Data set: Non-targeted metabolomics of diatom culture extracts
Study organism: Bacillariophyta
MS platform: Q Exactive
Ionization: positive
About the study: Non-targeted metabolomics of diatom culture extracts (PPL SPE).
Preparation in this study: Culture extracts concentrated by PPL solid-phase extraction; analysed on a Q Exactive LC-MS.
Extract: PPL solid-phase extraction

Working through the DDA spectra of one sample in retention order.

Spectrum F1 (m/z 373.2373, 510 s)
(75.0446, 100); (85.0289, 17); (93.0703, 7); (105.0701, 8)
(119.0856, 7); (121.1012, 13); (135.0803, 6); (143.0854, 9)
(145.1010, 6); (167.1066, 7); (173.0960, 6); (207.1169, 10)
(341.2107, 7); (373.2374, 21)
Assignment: Composition C23H33O4+; not identified further. (p = 0.97).
Fragment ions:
- m/z 75.0446 C3H7O2+
- m/z 85.0289 C4H5O2+
- m/z 93.0703 C7H9+
- m/z 105.0701 C8H9+
- m/z 119.0856 C9H11+
- m/z 143.0854 C11H11+
- m/z 167.1066 C10H15O2+
- m/z 173.0960 C12H13O+
- m/z 341.2107 C22H29O3+
- m/z 373.2374 C23H33O4+ precursor

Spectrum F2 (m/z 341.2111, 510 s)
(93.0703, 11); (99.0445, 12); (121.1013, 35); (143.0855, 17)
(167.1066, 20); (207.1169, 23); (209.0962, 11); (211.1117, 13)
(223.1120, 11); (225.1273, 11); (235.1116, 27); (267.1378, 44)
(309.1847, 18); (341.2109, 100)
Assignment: Composition C22H29O3+; not identified further. (p = 1.00).
Fragment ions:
- m/z 93.0703 C7H9+
- m/z 99.0445 C5H7O2+
- m/z 143.0855 C11H11+
- m/z 167.1066 C10H15O2+
- m/z 207.1169 C16H15+
- m/z 209.0962 C15H13O+
- m/z 211.1117 C15H15O+
- m/z 223.1120 C16H15O+
- m/z 225.1273 C16H17O+
- m/z 267.1378 C18H19O2+
- m/z 309.1847 C21H25O2+
- m/z 341.2109 C22H29O3+ precursor

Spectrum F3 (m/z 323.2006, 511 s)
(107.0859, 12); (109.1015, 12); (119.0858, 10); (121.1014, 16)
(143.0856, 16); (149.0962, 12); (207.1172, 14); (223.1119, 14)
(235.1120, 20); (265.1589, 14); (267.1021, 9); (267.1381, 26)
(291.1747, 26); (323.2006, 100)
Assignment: Composition C22H27O2+; not identified further. (p = 0.98).
Fragment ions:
- m/z 107.0859 C8H11+
- m/z 109.1015 C8H13+
- m/z 119.0858 C9H11+
- m/z 143.0856 C11H11+
- m/z 207.1172 C16H15+
- m/z 223.1119 C16H15O+
- m/z 235.1120 C17H15O+
- m/z 265.1589 C19H21O+
- m/z 267.1381 C18H19O2+
- m/z 291.1747 C21H23O+
- m/z 323.2006 C22H27O2+ precursor

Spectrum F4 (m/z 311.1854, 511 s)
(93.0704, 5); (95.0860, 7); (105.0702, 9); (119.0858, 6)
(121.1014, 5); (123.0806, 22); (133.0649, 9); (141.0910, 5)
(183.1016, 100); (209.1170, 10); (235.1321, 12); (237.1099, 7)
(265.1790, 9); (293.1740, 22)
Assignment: Composition C17H27O5+; not identified further. (p = 0.97).
Fragment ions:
- m/z 93.0704 C7H9+
- m/z 95.0860 C7H11+
- m/z 105.0702 C8H9+
- m/z 119.0858 C9H11+
- m/z 133.0649 C9H9O+
- m/z 141.0910 C8H13O2+
- m/z 183.1016 C10H15O3+
- m/z 209.1170 C12H17O3+
- m/z 235.1321 C14H19O3+
- m/z 265.1790 C16H25O3+
- m/z 293.1740 C17H25O4+

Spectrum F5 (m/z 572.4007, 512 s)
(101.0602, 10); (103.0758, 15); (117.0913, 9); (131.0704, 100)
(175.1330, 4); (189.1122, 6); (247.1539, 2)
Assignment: Likely formula C27H54O11 ([M+NH4]+, ion C27H58NO11+). (p = 0.99).
Ranked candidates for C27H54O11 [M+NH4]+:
- CC(O)COC(C)COC(C)COC(C)COC(C)COC(C)COC(C)COC(C)COC(C)C(=O)O (in silico) (0.21)
- CC(O)COC(C)COC(C)COC(C)C(=O)OC(C)COC(C)COC(C)COC(C)COC(C)CO (0.06)
- CC(O)COC(C)COC(C)COC(C)COC(C)COC(C)COC(C)COC(C)COCCC(=O)O (0.04)
- not listed (0.69)
Fragment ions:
- m/z 101.0602 C5H9O2+
- m/z 103.0758 C5H11O2+
- m/z 117.0913 C6H13O2+
- m/z 131.0704 C6H11O3+
- m/z 189.1122 C9H17O4+
